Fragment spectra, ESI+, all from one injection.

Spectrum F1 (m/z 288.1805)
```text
81.070; 38
91.054; 27 <C7H7+ (C7H19NO5 lost)>
93.070; 31 <C7H9+ (C7H17NO5 lost)>
95.085; 31 <C7H11+ (C7H15NO5 lost)>
105.070; 59 <C8H9+ (C6H17NO5 lost)>
107.086; 46 <C8H11+ (C6H15NO5 lost)>
111.044; 47 <C6H7O2+ (C8H19NO3 lost)>
123.080; 143 <C8H11O+ (C6H15NO4 lost)>
125.060; 25 <C7H9O2+ (C7H17NO3 lost)>
131.085; 31
133.065; 32
137.060; 106 <C8H9O2+ (C6H17NO3 lost)>
141.091; 91
145.101; 53 <C11H13+ (C3H13NO5 lost)>
147.117; 301 <C11H15+ (C3H11NO5 lost)>
151.075; 148 <C9H11O2+ (C5H15NO3 lost)>
161.132; 56 <C12H17+ (C2H9NO5 lost)>
171.117; 214 <C13H15+ (CH11NO5 lost)>
173.132; 111 <C13H17+ (CH9NO5 lost)>
175.112; 46 <C12H15O+ (C2H11NO4 lost)>
189.127; 387 <C13H17O+ (CH9NO4 lost)>
191.143; 62
199.112; 41 <C14H15O+ (H11NO4 lost)>
207.138; 999 <C13H19O2+ (CH7NO3 lost)>
217.122; 330 <C14H17O2+ (H9NO3 lost)>
235.133; 535 <C14H19O3+ (2 H2O + NH3 lost)>
253.143; 921 <C14H21O4+ (H2O + NH3 lost)>
271.154; 100
```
Level 3: related to the [M+NH4]+ ion of 4-Oxododecanedioic acid, O=C(O)CCCCCCCC(=O)CCC(=O)O, with +C2H2 (+26.0157 Da). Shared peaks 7, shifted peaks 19. Ion C14H26NO5+, neutral C14H22O5. The link is tentative. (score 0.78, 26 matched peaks). Eluted at 5.8 min.

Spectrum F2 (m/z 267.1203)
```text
93.070; 20 <C7H9+ (C5H11NaO5 lost)>
95.049; 250 <C6H7O+ (C6H13NaO4 lost)>
95.085; 20 <C7H11+ (C5H9NaO5 lost)>
107.085; 21 <C8H11+ (C4H9NaO5 lost)>
119.086; 28 <C9H11+ (C3H9NaO5 lost)>
121.101; 27 <C9H13+ (C3H7NaO5 lost)>
133.101; 32 <C10H13+ (C2H7NaO5 lost)>
135.117; 18 <C10H15+ (C2H5NaO5 lost)>
145.101; 25 <C11H13+ (CH7NaO5 lost)>
147.080; 18 <C10H11O+ (C2H9NaO4 lost)>
147.117; 30 <C11H15+ (CH5NaO5 lost)>
149.096; 23 <C10H13O+ (C2H7NaO4 lost)>
151.076; 35 <C9H11O2+ (C3H9NaO3 lost)>
161.096; 30 <C11H13O+ (CH7NaO4 lost)>
175.112; 22 <C12H15O+ (H5NaO4 lost)>
189.092; 22 <C12H13O2+ (H7NaO3 lost)>
189.127; 143
191.107; 30 <C12H15O2+ (H5NaO3 lost)>
193.123; 22 <C12H17O2+ (H3NaO3 lost)>
203.107; 22
203.143; 37
207.138; 19
221.116; 31
231.138; 79
249.002; 57
249.111; 25
249.148; 68
267.120; 999 <C12H20NaO5+ precursor>
```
The ion is C12H20NaO5+. Another ion of the same compound would help confirm this. Estimated probability 0.98. Eluted at 6.2 min.

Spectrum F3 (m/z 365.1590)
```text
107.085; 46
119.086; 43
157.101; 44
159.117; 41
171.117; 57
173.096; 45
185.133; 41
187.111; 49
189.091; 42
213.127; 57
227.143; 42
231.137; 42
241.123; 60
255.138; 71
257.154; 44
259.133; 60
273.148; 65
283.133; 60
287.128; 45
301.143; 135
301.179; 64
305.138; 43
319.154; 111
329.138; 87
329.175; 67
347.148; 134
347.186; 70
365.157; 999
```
Not annotated. Eluted at 6.2 min.

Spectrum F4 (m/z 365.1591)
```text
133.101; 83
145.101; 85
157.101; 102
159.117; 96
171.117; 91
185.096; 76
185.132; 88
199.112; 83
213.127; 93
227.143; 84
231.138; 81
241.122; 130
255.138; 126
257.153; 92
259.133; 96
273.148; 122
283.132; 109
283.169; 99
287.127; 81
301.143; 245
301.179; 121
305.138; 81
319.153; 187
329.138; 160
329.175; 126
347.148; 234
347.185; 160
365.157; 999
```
Unassigned. Eluted at 6.3 min.

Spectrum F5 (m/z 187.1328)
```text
79.054; 20 <C6H7+ (C4H12O3 lost)>
81.070; 523 <C6H9+ (C4H10O3 lost)>
83.086; 241 <C6H11+ (C4H8O3 lost)>
85.065; 31 <C5H9O+ (C5H10O2 lost)>
91.054; 48 <C7H7+ (C3H12O3 lost)>
93.070; 163 <C7H9+ (C3H10O3 lost)>
95.085; 39 <C7H11+ (C3H8O3 lost)>
97.101; 44 <C7H13+ (C3H6O3 lost)>
99.080; 15
105.070; 65 <C8H9+ (C2H10O3 lost)>
107.085; 49 <C8H11+ (C2H8O3 lost)>
109.065; 13 <C7H9O+ (C3H10O2 lost)>
109.101; 70 <C8H13+ (C2H6O3 lost)>
111.080; 69
123.081; 14 <C8H11O+ (C2H8O2 lost)>
123.117; 999 <C9H15+ (CH2O2 + H2O lost)>
127.111; 13 <C8H15O+ (C2H4O2 lost)>
133.101; 355 <C10H13+ (3 H2O lost)>
137.060; 10
141.127; 43 <C9H17O+ (CH2O2 lost)>
151.112; 82 <C10H15O+ (2 H2O lost)>
169.122; 38 <C10H17O2+ (H2O lost)>
187.133; 218 <C10H19O3+ precursor>
```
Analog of 3-hydroxy-8-undecenoic acid (CCC=CCCCCC(O)CC(=O)O); mass difference -14.0157, -CH2. 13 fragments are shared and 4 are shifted. Ion C10H19O3+, neutral C10H18O3. The scaffold is a hypothesis. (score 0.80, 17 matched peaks). Eluted at 6.4 min.

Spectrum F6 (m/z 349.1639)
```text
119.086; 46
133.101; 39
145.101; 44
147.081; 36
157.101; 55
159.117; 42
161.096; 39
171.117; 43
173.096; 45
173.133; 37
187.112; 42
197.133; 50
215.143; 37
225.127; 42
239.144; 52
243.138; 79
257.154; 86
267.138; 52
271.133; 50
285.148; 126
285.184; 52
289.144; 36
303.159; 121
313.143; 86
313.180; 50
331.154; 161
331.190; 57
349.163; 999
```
No confident match or formula. Eluted at 6.6 min.

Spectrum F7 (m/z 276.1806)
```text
79.054; 51 <C6H7+ (C7H19NO5 lost)>
81.070; 96
83.049; 31 <C5H7O+ (C8H19NO4 lost)>
85.065; 146 <C5H9O+ (C8H17NO4 lost)>
93.070; 28 <C7H9+ (C6H17NO5 lost)>
97.065; 33 <C6H9O+ (C7H17NO4 lost)>
107.086; 36 <C8H11+ (C5H15NO5 lost)>
111.044; 374 <C6H7O2+ (C7H19NO3 lost)>
119.085; 38 <C9H11+ (C4H15NO5 lost)>
121.101; 160 <C9H13+ (C4H13NO5 lost)>
125.060; 364 <C7H9O2+ (C6H17NO3 lost)>
135.117; 224 <C10H15+ (C3H11NO5 lost)>
143.070; 50
145.101; 164 <C11H13+ (C2H13NO5 lost)>
159.117; 31 <C12H15+ (CH11NO5 lost)>
161.081; 35
163.112; 999 <C11H15O+ (C2H11NO4 lost)>
165.127; 31
167.143; 55 <C11H19O+ (C2H7NO4 lost)>
177.127; 36 <C12H17O+ (CH9NO4 lost)>
181.122; 126 <C11H17O2+ (C2H9NO3 lost)>
191.107; 203 <C12H15O2+ (CH11NO3 lost)>
195.138; 532 <C12H19O2+ (CH7NO3 lost)>
205.122; 63 <C13H17O2+ (H9NO3 lost)>
209.117; 521 <C12H17O3+ (CH9NO2 lost)>
223.133; 144 <C13H19O3+ (2 H2O + NH3 lost)>
227.128; 72 <C12H19O4+ (CH7NO lost)>
241.144; 712 <C13H21O4+ (H2O + NH3 lost)>
```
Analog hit: 4-Oxododecanedioic acid | O=C(O)CCCCCCCC(=O)CCC(=O)O | [M+NH4]+ | delta +14.0157 | +CH2. 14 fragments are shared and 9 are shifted. That gives C13H22O5 ([M+NH4]+). The link is tentative. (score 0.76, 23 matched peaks). Eluted at 6.7 min.

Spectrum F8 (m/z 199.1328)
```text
79.054; 491 <C6H7+ (C5H12O3 lost)>
81.070; 252 <C6H9+ (C5H10O3 lost)>
83.049; 80 <C5H7O+ (C6H12O2 lost)>
83.086; 201 <C6H11+ (C5H8O3 lost)>
85.065; 690 <C5H9O+ (C6H10O2 lost)>
91.054; 54 <C7H7+ (C4H12O3 lost)>
93.070; 552 <C7H9+ (C4H10O3 lost)>
95.049; 48 <C6H7O+ (C5H12O2 lost)>
95.086; 255 <C7H11+ (C4H8O3 lost)>
97.065; 462 <C6H9O+ (C5H10O2 lost)>
106.992; 62
107.086; 510 <C8H11+ (C3H8O3 lost)>
109.101; 132 <C8H13+ (C3H6O3 lost)>
111.080; 128 <C7H11O+ (C4H8O2 lost)>
111.117; 93 <C8H15+ (C3H4O3 lost)>
121.101; 159
125.003; 175
125.060; 52 <C7H9O2+ (C4H10O lost)>
135.117; 999 <C10H15+ (CH2O2 + H2O lost)>
139.075; 109 <C8H11O2+ (C3H8O lost)>
139.112; 50 <C9H15O+ (C2H4O2 lost)>
145.101; 94
153.127; 420 <C10H17O+ (CH2O2 lost)>
158.003; 68
163.112; 146 <C11H15O+ (2 H2O lost)>
176.014; 51
181.122; 493 <C11H17O2+ (H2O lost)>
199.132; 54 <C11H19O3+ precursor>
```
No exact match. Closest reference: 10-Hydroxydecanoic acid, O=C(O)CCCCCCCCCO ([M+H-H2O]+ 171.1380), shifted by +27.9949 (+CO). 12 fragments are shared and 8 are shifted. Ion formula C11H19O3+. The scaffold is a hypothesis. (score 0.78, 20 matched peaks). Eluted at 7.1 min.

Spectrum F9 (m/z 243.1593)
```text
79.054; 22 <C6H7+ (C7H16O4 lost)>
81.070; 44 <C6H9+ (C7H14O4 lost)>
91.054; 45 <C7H7+ (C6H16O4 lost)>
93.070; 31 <C7H9+ (C6H14O4 lost)>
95.086; 51 <C7H11+ (C6H12O4 lost)>
97.065; 36 <C6H9O+ (C7H14O3 lost)>
105.070; 59 <C8H9+ (C5H14O4 lost)>
107.086; 25 <C8H11+ (C5H12O4 lost)>
109.065; 27 <C7H9O+ (C6H14O3 lost)>
119.086; 111 <C9H11+ (C4H12O4 lost)>
121.101; 23 <C9H13+ (C4H10O4 lost)>
123.080; 87 <C8H11O+ (C5H12O3 lost)>
133.101; 147 <C10H13+ (C3H10O4 lost)>
137.133; 24 <C10H17+ (C3H6O4 lost)>
141.091; 20 <C8H13O2+ (C5H10O2 lost)>
145.101; 33 <C11H13+ (C2H10O4 lost)>
147.117; 45 <C11H15+ (C2H8O4 lost)>
151.112; 25
161.096; 53
161.133; 462 <C12H17+ (CH6O4 lost)>
171.117; 50 <C13H15+ (H8O4 lost)>
179.107; 67
179.143; 126 <C12H19O+ (CH2O2 + H2O lost)>
189.127; 125 <C13H17O+ (3 H2O lost)>
197.154; 23 <C12H21O2+ (CH2O2 lost)>
207.138; 999 <C13H19O2+ (2 H2O lost)>
225.149; 180 <C13H21O3+ (H2O lost)>
243.159; 128 <C13H23O4+ precursor>
```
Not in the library, but it fragments like Dodecanedioic acid (O=C(O)CCCCCCCCCCC(=O)O) offset by +12.0000 = +C. (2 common, 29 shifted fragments) Likely C13H22O4, observed as [M+H]+. Treat the relationship as a lead only. Eluted at 7.3 min.

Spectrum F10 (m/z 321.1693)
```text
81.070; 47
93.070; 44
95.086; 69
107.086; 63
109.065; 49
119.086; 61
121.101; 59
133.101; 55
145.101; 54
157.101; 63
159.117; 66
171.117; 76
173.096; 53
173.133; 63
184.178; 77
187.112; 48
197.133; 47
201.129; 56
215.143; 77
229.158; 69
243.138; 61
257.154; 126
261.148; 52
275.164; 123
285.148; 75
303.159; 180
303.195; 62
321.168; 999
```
Unassigned. Eluted at 7.8 min.

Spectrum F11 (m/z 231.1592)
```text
79.054; 46 <C6H7+ (C6H16O4 lost)>
81.070; 239 <C6H9+ (C6H14O4 lost)>
83.086; 316 <C6H11+ (C6H12O4 lost)>
85.065; 49 <C5H9O+ (C7H14O3 lost)>
93.070; 258 <C7H9+ (C5H14O4 lost)>
95.086; 151 <C7H11+ (C5H12O4 lost)>
97.065; 195 <C6H9O+ (C6H14O3 lost)>
97.101; 75 <C7H13+ (C5H10O4 lost)>
107.086; 234 <C8H11+ (C4H12O4 lost)>
109.101; 114 <C8H13+ (C4H10O4 lost)>
111.081; 140 <C7H11O+ (C5H12O3 lost)>
115.076; 38 <C6H11O2+ (C6H12O2 lost)>
117.070; 36 <C9H9+ (C3H14O4 lost)>
121.101; 157 <C9H13+ (C3H10O4 lost)>
123.117; 45 <C9H15+ (C3H8O4 lost)>
125.096; 56 <C8H13O+ (C4H10O3 lost)>
130.123; 38
131.086; 36 <C10H11+ (C2H12O4 lost)>
131.126; 56
133.101; 43 <C10H13+ (C2H10O4 lost)>
135.117; 113 <C10H15+ (C2H8O4 lost)>
149.133; 999 <C11H17+ (CH6O4 lost)>
159.117; 184 <C12H15+ (H8O4 lost)>
167.143; 486 <C11H19O+ (CH2O2 + H2O lost)>
177.127; 95 <C12H17O+ (3 H2O lost)>
195.138; 83 <C12H19O2+ (2 H2O lost)>
213.149; 59 <C12H21O3+ (H2O lost)>
231.159; 595 <C12H23O4+ precursor>
```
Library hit: Dodecanedioic acid; C12H22O4; [M+H]+; O=C(O)CCCCCCCCCCC(=O)O. Chain, branch and double-bond positions are not determined. Eluted at 7.9 min.

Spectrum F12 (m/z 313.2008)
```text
79.054; 135 <C6H7+>
81.070; 268 <C6H9+>
91.054; 190 <C7H7+>
93.070; 191 <C7H9+>
95.086; 340 <C7H11+>
105.070; 232 <C8H9+>
107.086; 225 <C8H11+>
109.101; 299 <C8H13+>
119.086; 233 <C9H11+ (C8H18O5 lost)>
121.101; 220 <C9H13+ (C8H16O5 lost)>
123.080; 364 <C8H11O+ (C9H18O4 lost)>
133.101; 199 <C10H13+ (C7H16O5 lost)>
135.081; 137 <C9H11O+ (C8H18O4 lost)>
135.117; 160 <C10H15+ (C7H14O5 lost)>
137.096; 128 <C9H13O+ (C8H16O4 lost)>
145.101; 138 <C11H13+ (C6H16O5 lost)>
147.117; 152 <C11H15+ (C6H14O5 lost)>
151.076; 499 <C9H11O2+ (C8H18O3 lost)>
153.091; 131 <C9H13O2+ (C8H16O3 lost)>
159.080; 327
185.096; 273
213.164; 312
231.174; 235 <C16H23O+ (CH6O4 lost)>
235.169; 163 <C15H23O2+ (C2H6O3 lost)>
249.185; 417
259.169; 261 <C17H23O2+ (3 H2O lost)>
277.180; 999 <C17H25O3+ (2 H2O lost)>
295.193; 340
```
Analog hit: FA 18:2;O3 | [M+H-H2O]+ | delta +1.9793 | +O -CH2. (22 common, 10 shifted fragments) That gives C17H29O5+. The scaffold is a hypothesis. Eluted at 8.0 min.

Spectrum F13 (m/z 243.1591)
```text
81.070; 60 <C6H9+ (C7H14O4 lost)>
91.054; 48 <C7H7+ (C6H16O4 lost)>
93.070; 34 <C7H9+ (C6H14O4 lost)>
95.086; 41 <C7H11+ (C6H12O4 lost)>
97.065; 32 <C6H9O+ (C7H14O3 lost)>
105.070; 101 <C8H9+ (C5H14O4 lost)>
107.085; 39 <C8H11+ (C5H12O4 lost)>
109.065; 33 <C7H9O+ (C6H14O3 lost)>
109.101; 23 <C8H13+ (C5H10O4 lost)>
119.085; 94 <C9H11+ (C4H12O4 lost)>
121.101; 43 <C9H13+ (C4H10O4 lost)>
123.081; 22 <C8H11O+ (C5H12O3 lost)>
123.117; 56 <C9H15+ (C4H8O4 lost)>
131.085; 28 <C10H11+ (C3H12O4 lost)>
133.101; 61 <C10H13+ (C3H10O4 lost)>
147.117; 673 <C11H15+ (C2H8O4 lost)>
149.096; 41 <C10H13O+ (C3H10O3 lost)>
151.112; 27 <C10H15O+ (C3H8O3 lost)>
157.101; 38
165.127; 354 <C11H17O+ (C2H6O3 lost)>
169.122; 35 <C10H17O2+ (C3H6O2 lost)>
175.112; 218 <C12H15O+ (CH8O3 lost)>
193.122; 999 <C12H17O2+ (CH6O2 lost)>
197.153; 100
211.133; 191 <C12H19O3+ (CH4O lost)>
225.148; 175 <C13H21O3+ (H2O lost)>
229.144; 205
243.159; 39 <C13H23O4+ precursor>
```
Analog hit: Methyl jasmonate | CCC=CCC1C(=O)CCC1CC(=O)OC | [M+H]+ | delta +18.0106 | +H2O. (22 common, 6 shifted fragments) That gives C13H23O4+. The formula is firmer than the structure. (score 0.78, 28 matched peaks). Eluted at 8.5 min.

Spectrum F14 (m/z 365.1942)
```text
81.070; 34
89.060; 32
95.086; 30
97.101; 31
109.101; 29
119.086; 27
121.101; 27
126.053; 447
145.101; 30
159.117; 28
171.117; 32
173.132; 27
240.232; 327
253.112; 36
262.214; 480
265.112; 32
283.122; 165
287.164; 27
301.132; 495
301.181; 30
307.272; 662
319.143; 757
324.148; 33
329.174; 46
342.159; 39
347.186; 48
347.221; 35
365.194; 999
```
Unassigned. Eluted at 8.7 min.

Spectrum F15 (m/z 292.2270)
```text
79.054; 95 <C6H7+>
81.070; 162 <C6H9+>
91.054; 121 <C7H7+>
93.070; 256 <C7H9+ (C11H21NO2 lost)>
95.049; 198 <C6H7O+ (C12H23NO lost)>
95.086; 202 <C7H11+ (C11H19NO2 lost)>
99.081; 192 <C6H11O+ (C12H19NO lost)>
105.070; 89 <C8H9+ (C10H21NO2 lost)>
107.086; 105 <C8H11+ (C10H19NO2 lost)>
109.101; 96 <C8H13+ (C10H17NO2 lost)>
117.070; 89 <C9H9+ (C9H21NO2 lost)>
119.085; 127 <C9H11+ (C9H19NO2 lost)>
121.101; 109 <C9H13+ (C9H17NO2 lost)>
131.086; 112 <C10H11+ (C8H19NO2 lost)>
133.101; 120 <C10H13+ (C8H17NO2 lost)>
135.080; 111 <C9H11O+ (C9H19NO lost)>
137.096; 91 <C9H13O+ (C9H17NO lost)>
149.096; 123 <C10H13O+ (C8H17NO lost)>
149.132; 133 <C11H17+ (C7H13NO2 lost)>
151.112; 999 <C10H15O+ (C8H15NO lost)>
159.117; 264 <C12H15+ (C6H15NO2 lost)>
161.096; 218 <C11H13O+ (C7H17NO lost)>
177.127; 574 <C12H17O+ (C6H13NO lost)>
184.133; 119 <C10H18NO2+ (C8H12 lost)>
257.190; 166 <C18H25O+ (H2O + NH3 lost)>
274.188; 123
275.201; 630 <C18H27O2+ (NH3 lost)>
292.228; 190 <C18H30NO2+ precursor>
```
Tentative composition C18H30NO2+. Estimated probability 0.79. Eluted at 9.2 min.

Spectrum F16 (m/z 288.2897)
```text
81.070; 26 <C6H9+>
85.065; 16 <C5H9O+>
85.101; 23 <C6H13+>
88.076; 189 <C4H10NO+>
95.086; 22 <C7H11+ (C10H27NO2 lost)>
106.086; 234 <C4H12NO2+ (C13H26 lost)>
109.101; 20 <C8H13+ (C9H25NO2 lost)>
113.060; 18
113.096; 17 <C7H13O+ (C10H25NO lost)>
121.101; 17 <C9H13+ (C8H25NO2 lost)>
127.075; 22
133.101; 17
135.117; 15 <C10H15+ (C7H23NO2 lost)>
151.111; 23
160.120; 15
175.148; 20
178.131; 17
189.164; 15
207.174; 15
211.169; 30
221.153; 18
227.201; 32
235.170; 19
239.164; 132
253.180; 19
256.163; 18
271.191; 15
288.290; 999 <C17H38NO2+ precursor>
```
The ion is C17H38NO2+. Estimated probability 0.99. Eluted at 9.3 min.
Possible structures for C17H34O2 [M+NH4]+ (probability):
- 30% FA 17:0, CCCCCCCCCCCCCCCCC(=O)O
- 23% Methyl hexadecanoate, CCCCCCCCCCCCCCCC(=O)OC
- 47% not listed

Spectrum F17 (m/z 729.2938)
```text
195.063; 501 <C8H12NaO4+>
213.074; 141 <C8H14NaO5+>
281.100; 814 <C12H18NaO6+>
298.104; 40
299.110; 185 <C12H20NaO7+>
367.136; 374 <C16H24NaO8+>
385.150; 195 <C18H25O9+>
453.173; 191 <C20H30NaO10+>
471.185; 84 <C22H31O11+>
501.303; 47 <C24H46NaO9+>
539.209; 111 <C24H36NaO12+ (C8H14O5 lost)>
557.221; 63
625.247; 64 <C28H42NaO14+ (C4H8O3 lost)>
643.255; 87
729.293; 999 <C32H50NaO17+ precursor>
```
Likely formula C32H50O17 ([M+Na]+, ion C32H50NaO17+). Estimated probability 0.99. Eluted at 9.4 min.
Possible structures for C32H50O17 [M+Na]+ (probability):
- 23% CC(O)CC(=O)OC(C)CC(=O)OC(C)CC(=O)OC(C)CC(=O)OC(C)CC(=O)OC(C)CC(=O)OC(C)CC(=O)OC(C)CC(=O)O (in silico)
- 77% not listed

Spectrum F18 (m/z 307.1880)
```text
81.070; 11 <C6H9+>
91.054; 13 <C7H7+>
93.070; 17 <C7H9+>
95.086; 17 <C7H11+>
105.070; 21 <C8H9+>
107.086; 126 <C8H11+>
109.065; 10 <C7H9O+ (C9H19NaO3 lost)>
109.101; 14 <C8H13+ (C8H15NaO4 lost)>
115.039; 11 <C5H7O3+ (C11H21NaO lost)>
119.086; 17 <C9H11+ (C7H17NaO4 lost)>
121.101; 24 <C9H13+ (C7H15NaO4 lost)>
145.101; 15 <C11H13+ (C5H15NaO4 lost)>
147.117; 12 <C11H15+ (C5H13NaO4 lost)>
149.096; 33 <C10H13O+ (C6H15NaO3 lost)>
159.117; 16 <C12H15+ (C4H13NaO4 lost)>
161.096; 11 <C11H13O+ (C5H15NaO3 lost)>
167.107; 189 <C10H15O2+ (C6H13NaO2 lost)>
173.097; 12
173.133; 11 <C13H17+ (C3H11NaO4 lost)>
187.113; 13 <C13H15O+ (C3H13NaO3 lost)>
187.148; 11 <C14H19+ (C2H9NaO4 lost)>
201.164; 13 <C15H21+ (CH7NaO4 lost)>
243.175; 17
261.185; 21
271.169; 20
289.180; 42
289.217; 15
307.188; 999 <C16H28NaO4+ precursor>
```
The ion is C16H28NaO4+. Another ion of the same compound would help confirm this. Estimated probability 0.94. Eluted at 9.4 min.

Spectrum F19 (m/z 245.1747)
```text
79.054; 64 <C6H7+ (C7H18O4 lost)>
81.070; 260 <C6H9+ (C7H16O4 lost)>
83.086; 266 <C6H11+ (C7H14O4 lost)>
85.065; 42 <C5H9O+ (C8H16O3 lost)>
93.070; 254 <C7H9+ (C6H16O4 lost)>
95.086; 142 <C7H11+ (C6H14O4 lost)>
97.065; 145 <C6H9O+ (C7H16O3 lost)>
97.101; 88 <C7H13+ (C6H12O4 lost)>
107.086; 213 <C8H11+ (C5H14O4 lost)>
109.101; 89 <C8H13+ (C5H12O4 lost)>
111.080; 117 <C7H11O+ (C6H14O3 lost)>
117.070; 39 <C9H9+ (C4H16O4 lost)>
121.101; 150 <C9H13+ (C4H12O4 lost)>
123.117; 37 <C9H15+ (C4H10O4 lost)>
125.096; 66 <C8H13O+ (C5H12O3 lost)>
125.133; 32 <C9H17+ (C4H8O4 lost)>
131.085; 40 <C10H11+ (C3H14O4 lost)>
133.101; 50 <C10H13+ (C3H12O4 lost)>
135.117; 121 <C10H15+ (C3H10O4 lost)>
149.132; 999 <C11H17+ (C2H8O4 lost)>
159.117; 252 <C12H15+ (CH10O4 lost)>
167.143; 523 <C11H19O+ (C2H6O3 lost)>
177.127; 160 <C12H17O+ (CH8O3 lost)>
195.138; 69 <C12H19O2+ (CH6O2 lost)>
199.169; 64 <C12H23O2+ (CH2O2 lost)>
213.148; 37 <C12H21O3+ (CH4O lost)>
231.159; 45 <C12H23O4+ (CH2 lost)>
245.175; 536 <C13H25O4+ precursor>
```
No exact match. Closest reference: Dodecanedioic acid, O=C(O)CCCCCCCCCCC(=O)O ([M+H]+ 231.1591), shifted by +14.0157 (+CH2). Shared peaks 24, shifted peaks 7. That gives C13H24O4 ([M+H]+). Suggests one more CH2 (methylated form or homolog). The scaffold is a hypothesis. Eluted at 9.6 min.

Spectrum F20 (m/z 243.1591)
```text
79.054; 71 <C6H7+ (C7H16O4 lost)>
81.070; 581 <C6H9+ (C7H14O4 lost)>
83.086; 487 <C6H11+ (C7H12O4 lost)>
91.054; 87 <C7H7+ (C6H16O4 lost)>
93.070; 110 <C7H9+ (C6H14O4 lost)>
95.086; 999 <C7H11+ (C6H12O4 lost)>
97.065; 67 <C6H9O+ (C7H14O3 lost)>
97.101; 331 <C7H13+ (C6H10O4 lost)>
105.070; 137 <C8H9+ (C5H14O4 lost)>
107.086; 152 <C8H11+ (C5H12O4 lost)>
109.101; 559 <C8H13+ (C5H10O4 lost)>
111.080; 96 <C7H11O+ (C6H12O3 lost)>
119.086; 222 <C9H11+ (C4H12O4 lost)>
121.101; 120 <C9H13+ (C4H10O4 lost)>
123.080; 126 <C8H11O+ (C5H12O3 lost)>
123.117; 299 <C9H15+ (C4H8O4 lost)>
133.101; 252 <C10H13+ (C3H10O4 lost)>
135.117; 98 <C10H15+ (C3H8O4 lost)>
137.133; 150 <C10H17+ (C3H6O4 lost)>
147.117; 144 <C11H15+ (C2H8O4 lost)>
161.133; 707 <C12H17+ (CH6O4 lost)>
171.117; 155 <C13H15+ (H8O4 lost)>
179.143; 390 <C12H19O+ (CH2O2 + H2O lost)>
179.179; 181
189.127; 246 <C13H17O+ (3 H2O lost)>
189.164; 230
207.138; 114 <C13H19O2+ (2 H2O lost)>
243.159; 847 <C13H23O4+ precursor>
```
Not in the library, but it fragments like Dodecanedioic acid (O=C(O)CCCCCCCCCCC(=O)O) offset by +12.0000 = +C. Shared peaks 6, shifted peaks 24. Ion C13H23O4+, neutral C13H22O4. The formula is firmer than the structure. Eluted at 9.6 min.

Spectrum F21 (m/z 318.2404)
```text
81.070; 79 <C6H9+>
85.065; 49 <C5H9O+>
93.070; 35 <C7H9+>
95.086; 117 <C7H11+>
107.085; 47 <C8H11+>
109.101; 56 <C8H13+>
111.044; 94 <C6H7O2+>
113.060; 25 <C6H9O2+>
131.086; 57 <C10H11+ (C8H22NNaO2 lost)>
133.101; 23 <C10H13+ (C8H20NNaO2 lost)>
147.117; 37 <C11H15+ (C7H18NNaO2 lost)>
149.132; 58 <C11H17+ (C7H16NNaO2 lost)>
153.091; 60 <C9H13O2+ (C9H20NNa lost)>
163.148; 31 <C12H19+ (C6H14NNaO2 lost)>
173.133; 451 <C13H17+ (C5H16NNaO2 lost)>
175.148; 97 <C13H19+ (C5H14NNaO2 lost)>
191.143; 281 <C13H19O+ (C5H14NNaO lost)>
193.159; 89 <C13H21O+ (C5H12NNaO lost)>
201.128; 27
209.154; 32 <C13H21O2+ (C5H12NNa lost)>
219.138; 59
223.169; 448 <C14H23O2+ (C4H10NNa lost)>
225.185; 29 <C14H25O2+ (C4H8NNa lost)>
237.148; 149
255.157; 37
269.175; 145
270.279; 28
318.241; 999 <C18H33NNaO2+ precursor>
```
The ion is C18H33NNaO2+. Another ion of the same compound would help confirm this. Estimated probability 0.96. Eluted at 9.8 min.

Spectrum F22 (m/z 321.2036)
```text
81.070; 10
83.086; 11
85.101; 138 <C6H13+>
89.060; 663
93.070; 10
95.086; 15
107.070; 43 <C4H11O3+>
107.086; 10
109.101; 10
119.085; 9
121.101; 11
123.081; 8
127.148; 12
130.086; 9
133.086; 229
151.096; 31 <C6H15O4+ (C11H15Na lost)>
159.117; 8
177.112; 36
191.143; 10
195.123; 116
215.200; 14
219.138; 17
275.201; 8
280.261; 16
289.181; 8
303.195; 12
303.232; 9
321.204; 999 <C17H30NaO4+ precursor>
```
Likely formula C17H30O4 ([M+Na]+, ion C17H30NaO4+). Another ion of the same compound would help confirm this. Estimated probability 0.90. Eluted at 10.1 min.

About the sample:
Source given for the study: environmental samples
Mass spectrometer: Q Exactive
Study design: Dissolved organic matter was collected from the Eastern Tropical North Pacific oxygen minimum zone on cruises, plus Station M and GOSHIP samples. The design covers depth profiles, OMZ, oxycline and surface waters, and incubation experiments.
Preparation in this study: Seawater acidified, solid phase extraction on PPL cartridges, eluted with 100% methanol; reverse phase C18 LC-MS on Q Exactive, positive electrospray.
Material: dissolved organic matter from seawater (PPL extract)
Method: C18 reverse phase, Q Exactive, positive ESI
Extract: solid phase extraction (PPL), methanol
Title: Lab ETNP 2017 and 2018
Keywords: DOM, marine metabolomes
